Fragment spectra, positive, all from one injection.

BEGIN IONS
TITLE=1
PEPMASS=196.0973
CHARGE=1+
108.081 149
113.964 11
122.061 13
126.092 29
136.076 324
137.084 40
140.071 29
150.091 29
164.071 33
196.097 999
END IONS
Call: Peaks explained: 136.076 C8H10NO+, 108.081 C7H10N+. Ion formula C10H14NO3+; adduct and structure open. Estimated probability 0.98. RT 2.6 min.

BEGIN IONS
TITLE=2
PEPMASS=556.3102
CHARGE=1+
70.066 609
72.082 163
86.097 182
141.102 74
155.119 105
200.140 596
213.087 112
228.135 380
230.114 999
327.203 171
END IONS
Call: Peaks explained: 230.114 C9H16N3O4+, 228.135 C10H18N3O3+, 200.140 C9H18N3O2+, 86.097 C5H12N+, 72.082 C4H10N+, 70.066 C4H8N+. C24H42N7O8+; most likely C24H41N7O8 as [M+H]+. No structure assigned. Estimated probability 0.96. RT 2.1 min.
Ranked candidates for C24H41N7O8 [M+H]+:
- CCC(C)C(NC(=O)C(N)CC(N)=O)C(=O)NC(C(=O)N1CCCC1C(=O)NC(CC(N)=O)C(=O)O)C(C)C (in silico) (12%)
- CC(C)CC(NC(=O)C(N)CC(N)=O)C(=O)NC(C(=O)N1CCCC1C(=O)NC(CC(N)=O)C(=O)O)C(C)C (in silico) (3%)
- none of these (85%)

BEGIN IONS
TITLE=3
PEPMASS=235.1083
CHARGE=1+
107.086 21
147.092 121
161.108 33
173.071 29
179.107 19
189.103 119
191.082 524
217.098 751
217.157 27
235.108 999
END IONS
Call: Assigned ions: 217.098 C12H13N2O2+, 191.082 C10H11N2O2+. Ion formula C12H15N2O3+; adduct and structure open. Estimated probability 1.00. RT 2.7 min.

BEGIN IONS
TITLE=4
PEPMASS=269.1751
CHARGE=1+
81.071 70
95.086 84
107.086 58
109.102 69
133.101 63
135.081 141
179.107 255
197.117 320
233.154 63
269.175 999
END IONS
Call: Assigned ions: 197.117 C11H17O3+, 179.107 C11H15O2+, 135.081 C9H11O+. C15H25O4+; most likely C15H24O4 as [M+H]+. No structure assigned. Estimated probability 0.85. RT 2.5 min.

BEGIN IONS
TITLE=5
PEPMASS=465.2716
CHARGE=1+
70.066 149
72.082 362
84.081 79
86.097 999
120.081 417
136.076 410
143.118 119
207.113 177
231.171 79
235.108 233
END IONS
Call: Main product ions: 235.108 C12H15N2O3+, 207.113 C11H15N2O2+, 136.076 C8H10NO+, 120.081 C8H10N+, 86.097 C5H12N+, 72.082 C4H10N+. C23H37N4O6+; most likely C23H36N4O6 as [M+H]+. No structure assigned. Estimated probability 0.94. RT 2.6 min.

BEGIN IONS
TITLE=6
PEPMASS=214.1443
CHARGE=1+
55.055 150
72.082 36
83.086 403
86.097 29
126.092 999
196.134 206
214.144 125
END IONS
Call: Fragment formulas: 196.134 C11H18NO2+, 126.092 C7H12NO+, 83.086 C6H11+, 55.055 C4H7+. Ion formula C11H20NO3+; adduct and structure open. Estimated probability 1.00. RT 2.6 min.

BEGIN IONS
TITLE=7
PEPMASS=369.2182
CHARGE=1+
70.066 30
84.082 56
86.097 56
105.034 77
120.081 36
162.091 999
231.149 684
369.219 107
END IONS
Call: Main product ions: 231.149 C14H19N2O+, 162.091 C10H12NO+, 105.034 C7H5O+, 86.097 C5H12N+, 84.082 C5H10N+. C22H29N2O3+; most likely C22H28N2O3 as [M+H]+. No structure assigned. Estimated probability 0.96. RT 2.5 min.

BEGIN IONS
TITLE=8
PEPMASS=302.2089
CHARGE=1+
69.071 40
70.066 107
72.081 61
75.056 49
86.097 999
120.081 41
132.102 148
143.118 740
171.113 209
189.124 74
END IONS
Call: Main product ions: 189.124 C8H17N2O3+, 171.113 C8H15N2O2+, 143.118 C7H15N2O+, 132.102 C6H14NO2+, 86.097 C5H12N+, 70.066 C4H8N+. C14H28N3O4+; most likely C14H27N3O4 as [M+H]+. No structure assigned. Estimated probability 0.97. RT 2.5 min.
Ranked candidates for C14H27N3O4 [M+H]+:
- Gly-Ile-Ile, CCC(C)C(NC(=O)C(NC(=O)CN)C(C)CC)C(=O)O (17%)
- Gly-Leu-Ile, CCC(C)C(NC(=O)C(CC(C)C)NC(=O)CN)C(=O)O (5%)
- Gly-Ile-Leu, CCC(C)C(NC(=O)CN)C(=O)NC(CC(C)C)C(=O)O (4%)
- none of these (74%)

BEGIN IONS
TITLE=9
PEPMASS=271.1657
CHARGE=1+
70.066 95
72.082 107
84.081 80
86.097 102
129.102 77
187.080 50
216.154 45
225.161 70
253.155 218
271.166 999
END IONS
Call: Fragment formulas: 253.155 C13H21N2O3+, 72.082 C4H10N+. Tentative composition C13H23N2O4+. Estimated probability 0.75. RT 2.1 min.

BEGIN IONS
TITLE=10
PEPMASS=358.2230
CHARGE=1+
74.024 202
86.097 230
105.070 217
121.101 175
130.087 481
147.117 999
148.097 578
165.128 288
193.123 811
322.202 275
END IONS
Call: Peaks explained: 322.202 C18H28NO4+, 193.123 C12H17O2+, 165.128 C11H17O+, 148.097 C6H14NO3+, 147.117 C11H15+, 130.087 C6H12NO2+. Formula C18H31NO6 ([M+H]+), rings plus double bonds: 4. No structure assigned. RT 2.2 min.

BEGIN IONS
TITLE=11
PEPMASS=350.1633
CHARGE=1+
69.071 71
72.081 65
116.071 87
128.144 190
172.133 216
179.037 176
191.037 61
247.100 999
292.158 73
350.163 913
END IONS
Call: C18H25ClN3O2+; most likely C18H24ClN3O2 as [M+H]+. No structure assigned. Likely class: Quinolines and derivatives. Estimated probability 0.99. RT 2.2 min.
Ranked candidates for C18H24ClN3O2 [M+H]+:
- CCN(CCCC(C)Nc1ccnc2cc(Cl)ccc12)CC(=O)O (in silico) (19%)
- none of these (81%)

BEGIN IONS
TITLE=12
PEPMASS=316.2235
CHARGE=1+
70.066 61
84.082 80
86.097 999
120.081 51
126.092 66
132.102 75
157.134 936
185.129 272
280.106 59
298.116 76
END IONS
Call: Fragment formulas: 185.129 C9H17N2O2+, 157.134 C8H17N2O+, 86.097 C5H12N+, 84.082 C5H10N+. C15H30N3O4+; most likely C15H29N3O4 as [M+H]+. No structure assigned. Estimated probability 0.97. RT 2.5 min.
Ranked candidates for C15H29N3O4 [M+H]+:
- Ala-Ile-Ile, CCC(C)C(NC(=O)C(NC(=O)C(C)N)C(C)CC)C(=O)O (8%)
- Ala-Ile-Leu, CCC(C)C(NC(=O)C(C)N)C(=O)NC(CC(C)C)C(=O)O (6%)
- Ala-Leu-Ile, CCC(C)C(NC(=O)C(CC(C)C)NC(=O)C(C)N)C(=O)O (5%)
- Ala-Leu-Leu, CC(C)CC(NC(=O)C(CC(C)C)NC(=O)C(C)N)C(=O)O (3%)
- none of these (78%)

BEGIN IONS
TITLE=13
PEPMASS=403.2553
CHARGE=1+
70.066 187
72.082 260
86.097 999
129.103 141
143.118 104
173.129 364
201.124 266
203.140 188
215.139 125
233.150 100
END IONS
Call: Assigned ions: 201.124 C9H17N2O3+, 173.129 C8H17N2O2+, 86.097 C5H12N+. C18H35N4O6+; most likely C18H34N4O6 as [M+H]+. No structure assigned. Estimated probability 0.91. RT 2.3 min.

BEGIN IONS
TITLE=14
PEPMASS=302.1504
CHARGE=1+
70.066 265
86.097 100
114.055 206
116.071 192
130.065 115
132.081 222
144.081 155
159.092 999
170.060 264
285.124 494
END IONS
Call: Losses: H3N (ammonia) to 285.124. Marker ions: 159.092 tryptophan immonium. [M+H]+ of C16H19N3O3. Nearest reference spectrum trp-pro, NC(Cc1c[nH]c2ccccc12)C(=O)N1CCCC1C(=O)O; the fit is partial, so an isomer is as likely. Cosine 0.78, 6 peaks. RT 2.4 min.

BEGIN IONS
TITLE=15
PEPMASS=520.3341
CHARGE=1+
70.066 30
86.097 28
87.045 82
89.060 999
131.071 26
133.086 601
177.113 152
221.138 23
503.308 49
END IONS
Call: Assigned ions: 133.086 C6H13O3+, 89.060 C4H9O2+. Neutral formula C22H46O12 ([M+NH4]+); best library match undecaethylene glycol, SMILES OCCOCCOCCOCCOCCOCCOCCOCCOCCOCCOCCO. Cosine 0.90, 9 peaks. RT 2.7 min.

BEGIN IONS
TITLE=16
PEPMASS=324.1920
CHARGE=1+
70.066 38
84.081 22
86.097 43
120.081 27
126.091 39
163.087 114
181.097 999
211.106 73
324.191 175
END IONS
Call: Assigned ions: 181.097 C9H13N2O2+, 163.087 C9H11N2O+, 86.097 C5H12N+. Level 4: C16H25N3O4 | [M+H]+. RT 2.5 min.

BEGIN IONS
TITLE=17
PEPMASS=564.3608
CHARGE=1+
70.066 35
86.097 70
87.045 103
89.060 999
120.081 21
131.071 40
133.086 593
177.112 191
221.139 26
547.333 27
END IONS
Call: Assigned ions: 177.112 C8H17O4+, 133.086 C6H13O3+, 89.060 C4H9O2+, 87.045 C4H7O2+. Ion formula C24H54NO13+; adduct and structure open. Estimated probability 1.00. RT 2.7 min.

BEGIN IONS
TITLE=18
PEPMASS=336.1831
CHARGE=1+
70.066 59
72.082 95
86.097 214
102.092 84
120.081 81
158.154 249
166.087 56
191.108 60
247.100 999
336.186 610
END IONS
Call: C18H26ClN3O, [M+H]+: Hydroxychloroquine or an isomer (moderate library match). CCN(CCO)CCCC(C)Nc1ccnc2cc(Cl)ccc12. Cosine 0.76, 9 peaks. RT 2.6 min.

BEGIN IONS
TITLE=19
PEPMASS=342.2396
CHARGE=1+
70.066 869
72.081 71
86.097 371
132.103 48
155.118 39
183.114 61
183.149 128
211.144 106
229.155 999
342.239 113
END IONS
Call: Fragment formulas: 229.155 C11H21N2O3+, 183.149 C10H19N2O+, 86.097 C5H12N+, 70.066 C4H8N+. Neutral formula C17H31N3O4 ([M+H]+); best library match diprotin A, SMILES O=C(O)C(NC(=O)C1CCCN1C(=O)C(N)C(C)CC)C(C)CC. Stereochemistry is not determined. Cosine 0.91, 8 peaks. RT 2.5 min.

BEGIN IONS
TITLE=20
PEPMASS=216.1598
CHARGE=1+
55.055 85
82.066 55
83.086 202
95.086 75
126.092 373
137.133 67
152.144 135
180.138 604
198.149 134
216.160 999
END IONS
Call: Peaks explained: 180.138 C11H18NO+, 126.092 C7H12NO+. Ion formula C11H22NO3+; adduct and structure open. Estimated probability 1.00. RT 2.6 min.

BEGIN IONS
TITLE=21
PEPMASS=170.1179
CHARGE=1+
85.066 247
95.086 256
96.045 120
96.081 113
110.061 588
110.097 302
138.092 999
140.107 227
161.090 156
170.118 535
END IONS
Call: Fragments: 140.107 C8H14NO+, 138.092 C8H12NO+, 110.097 C7H12N+, 110.061 C6H8NO+, 95.086 C7H11+, 85.066 C5H9O+. Ion formula C9H16NO2+; adduct and structure open. Estimated probability 1.00. RT 2.5 min.

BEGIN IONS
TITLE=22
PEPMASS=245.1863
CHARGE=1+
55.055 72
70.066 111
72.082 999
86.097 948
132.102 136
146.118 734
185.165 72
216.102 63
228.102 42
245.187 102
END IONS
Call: Peaks explained: 185.165 C10H21N2O+, 146.118 C7H16NO2+, 132.102 C6H14NO2+, 86.097 C5H12N+, 72.082 C4H10N+, 70.066 C4H8N+. C12H25N2O3+; most likely C12H24N2O3 as [M+H]+. No structure assigned. Estimated probability 1.00. RT 2.5 min.

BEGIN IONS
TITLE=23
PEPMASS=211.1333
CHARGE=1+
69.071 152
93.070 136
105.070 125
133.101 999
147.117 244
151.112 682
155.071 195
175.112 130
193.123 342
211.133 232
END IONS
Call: Main product ions: 151.112 C10H15O+, 133.101 C10H13+. Neutral formula C12H18O3 ([M+H]+); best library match Jasmonic acid, SMILES CCC=CCC1C(=O)CCC1CC(=O)O. RT 2.5 min.

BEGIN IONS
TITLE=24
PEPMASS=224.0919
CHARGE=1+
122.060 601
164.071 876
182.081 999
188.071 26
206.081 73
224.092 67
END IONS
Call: Peaks explained: 182.081 C9H12NO3+, 164.071 C9H10NO2+, 122.060 C7H8NO+. C11H14NO4+; most likely C11H13NO4 as [M+H]+. No structure assigned. Estimated probability 0.98. RT 2.2 min.
Ranked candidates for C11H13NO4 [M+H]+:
- 3-(3-acetamido-4-hydroxyphenyl)propanoic acid, CC(=O)Nc1cc(CCC(=O)O)ccc1O (26%)
- none of these (74%)

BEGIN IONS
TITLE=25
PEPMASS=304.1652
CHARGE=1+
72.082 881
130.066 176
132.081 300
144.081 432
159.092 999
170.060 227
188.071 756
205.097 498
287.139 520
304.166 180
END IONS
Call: Characteristic ions: 159.092 tryptophan immonium, 72.082 valine immonium. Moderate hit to Val-trp, CC(C)C(N)C(=O)NC(Cc1c[nH]c2ccccc12)C(=O)O; C16H21N3O3 as [M+H]+. The formula is firmer than the structure. RT 2.2 min.

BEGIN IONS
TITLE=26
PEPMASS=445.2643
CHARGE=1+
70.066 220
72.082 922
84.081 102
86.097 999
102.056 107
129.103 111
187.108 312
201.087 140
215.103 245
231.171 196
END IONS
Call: Fragments: 187.108 C8H15N2O3+, 86.097 C5H12N+, 72.082 C4H10N+. C20H37N4O7+; most likely C20H36N4O7 as [M+H]+. No structure assigned. Estimated probability 0.98. RT 2.6 min.

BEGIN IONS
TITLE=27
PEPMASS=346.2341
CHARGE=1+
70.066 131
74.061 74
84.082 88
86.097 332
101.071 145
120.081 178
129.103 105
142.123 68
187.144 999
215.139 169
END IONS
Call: Peaks explained: 187.144 C9H19N2O2+, 86.097 C5H12N+. C16H32N3O5+; most likely C16H31N3O5 as [M+H]+. No structure assigned. Estimated probability 0.95. RT 2.4 min.

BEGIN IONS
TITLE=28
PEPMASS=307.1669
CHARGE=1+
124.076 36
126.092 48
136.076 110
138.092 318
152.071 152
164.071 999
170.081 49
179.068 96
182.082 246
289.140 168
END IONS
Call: Fragments: 182.082 C9H12NO3+, 170.081 C8H12NO3+, 164.071 C9H10NO2+, 152.071 C8H10NO2+, 138.092 C8H12NO+, 136.076 C8H10NO+. Ion formula C16H23N2O4+; adduct and structure open. Estimated probability 0.99. RT 2.8 min.

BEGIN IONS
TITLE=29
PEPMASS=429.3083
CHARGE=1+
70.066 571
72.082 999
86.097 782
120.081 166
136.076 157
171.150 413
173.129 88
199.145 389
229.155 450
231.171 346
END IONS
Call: Fragments: 229.155 C11H21N2O3+, 86.097 C5H12N+, 72.082 C4H10N+, 70.066 C4H8N+. C21H41N4O5+; most likely C21H40N4O5 as [M+H]+. No structure assigned. Estimated probability 0.94. RT 2.7 min.

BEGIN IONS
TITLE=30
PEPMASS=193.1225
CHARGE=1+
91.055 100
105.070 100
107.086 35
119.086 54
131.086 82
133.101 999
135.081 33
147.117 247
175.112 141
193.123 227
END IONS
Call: Peaks explained: 175.112 C12H15O+, 147.117 C11H15+, 133.101 C10H13+, 131.086 C10H11+, 105.070 C8H9+, 91.055 C7H7+. Ion formula C12H17O2+; adduct and structure open. Estimated probability 1.00. RT 2.5 min.

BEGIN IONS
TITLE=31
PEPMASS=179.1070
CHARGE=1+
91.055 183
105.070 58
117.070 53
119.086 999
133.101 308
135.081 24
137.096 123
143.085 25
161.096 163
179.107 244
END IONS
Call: Peaks explained: 161.096 C11H13O+, 133.101 C10H13+, 119.086 C9H11+, 91.055 C7H7+. Ion formula C11H15O2+; adduct and structure open. Estimated probability 1.00. RT 2.6 min.

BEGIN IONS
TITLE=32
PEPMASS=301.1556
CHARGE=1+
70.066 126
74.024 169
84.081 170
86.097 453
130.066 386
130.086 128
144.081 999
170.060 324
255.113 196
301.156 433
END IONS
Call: Fragments: 170.060 C11H8NO+, 144.081 C10H10N+, 130.066 C9H8N+, 86.097 C5H12N+. Ion formula C17H21N2O3+; adduct and structure open. Estimated probability 0.99. RT 2.8 min.

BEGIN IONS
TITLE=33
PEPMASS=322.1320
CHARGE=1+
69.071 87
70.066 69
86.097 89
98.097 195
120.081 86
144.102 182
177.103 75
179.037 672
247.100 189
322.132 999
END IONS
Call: Assigned ions: 247.100 C14H16ClN2+, 179.037 C9H8ClN2+, 98.097 C6H12N+. C16H21ClN3O2+; most likely C16H20ClN3O2 as [M+H]+. No structure assigned. Estimated probability 0.99. RT 2.2 min.
Ranked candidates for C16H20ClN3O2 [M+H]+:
- CC(CCCNC(=O)CO)Nc1ccnc2cc(Cl)ccc12 (15%)
- CC(CCCNCC(=O)O)Nc1ccnc2cc(Cl)ccc12 (in silico) (13%)
- none of these (72%)

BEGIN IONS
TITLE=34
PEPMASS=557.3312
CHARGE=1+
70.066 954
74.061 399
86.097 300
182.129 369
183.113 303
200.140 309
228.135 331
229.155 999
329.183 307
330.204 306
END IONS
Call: Fragment formulas: 229.155 C11H21N2O3+, 74.061 C3H8NO+, 70.066 C4H8N+. C25H45N6O8+; most likely C25H44N6O8 as [M+H]+. No structure assigned. Estimated probability 0.98. RT 2.4 min.

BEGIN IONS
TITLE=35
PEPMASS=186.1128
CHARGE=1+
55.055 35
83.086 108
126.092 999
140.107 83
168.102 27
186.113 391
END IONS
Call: Assigned ions: 140.107 C8H14NO+, 126.092 C7H12NO+, 83.086 C6H11+. Ion formula C9H16NO3+; adduct and structure open. Estimated probability 0.99. RT 2.5 min.

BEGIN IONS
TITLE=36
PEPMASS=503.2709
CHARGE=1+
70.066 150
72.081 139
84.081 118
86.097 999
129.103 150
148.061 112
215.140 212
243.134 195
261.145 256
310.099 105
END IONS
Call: Peaks explained: 261.145 C11H21N2O5+, 243.134 C11H19N2O4+, 215.140 C10H19N2O3+, 129.103 C6H13N2O+, 86.097 C5H12N+, 70.066 C4H8N+. C22H39N4O9+; most likely C22H38N4O9 as [M+H]+. No structure assigned. Estimated probability 0.98. RT 2.1 min.

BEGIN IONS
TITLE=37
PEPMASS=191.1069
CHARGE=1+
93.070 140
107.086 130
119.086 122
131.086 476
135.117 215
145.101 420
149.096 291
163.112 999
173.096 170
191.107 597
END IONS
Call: Assigned ions: 173.096 C12H13O+, 163.112 C11H15O+, 149.096 C10H13O+, 145.101 C11H13+, 135.117 C10H15+, 131.086 C10H11+. Ion formula C12H15O2+; adduct and structure open. May be an in-source fragment. Estimated probability 1.00. RT 2.5 min.

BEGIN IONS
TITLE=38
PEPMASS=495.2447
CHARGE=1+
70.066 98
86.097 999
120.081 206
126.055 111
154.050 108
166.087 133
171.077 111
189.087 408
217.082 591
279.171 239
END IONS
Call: Fragments: 217.082 C8H13N2O5+, 86.097 C5H12N+. C23H35N4O8+; most likely C23H34N4O8 as [M+H]+. No structure assigned. Likely class: Polypeptides. Estimated probability 0.95. RT 2.7 min.
Ranked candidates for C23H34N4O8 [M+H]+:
- CC(C)CC(NC(=O)C(CO)NC(=O)C(N)CCC(=O)O)C(=O)NC(Cc1ccccc1)C(=O)O (in silico) (20%)
- none of these (80%)

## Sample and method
Sample origin: Homo sapiens
Acquired on: Q Exactive
Study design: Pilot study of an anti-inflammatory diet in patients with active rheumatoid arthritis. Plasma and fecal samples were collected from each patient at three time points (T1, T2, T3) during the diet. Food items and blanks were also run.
Run details: time: visit T3; method: C18 reverse phase, ESI positive, Q Exactive; treatment: anti-inflammatory diet; clinical group: rheumatoid arthritis; extract: methanol-water (1:1); material: feces
Data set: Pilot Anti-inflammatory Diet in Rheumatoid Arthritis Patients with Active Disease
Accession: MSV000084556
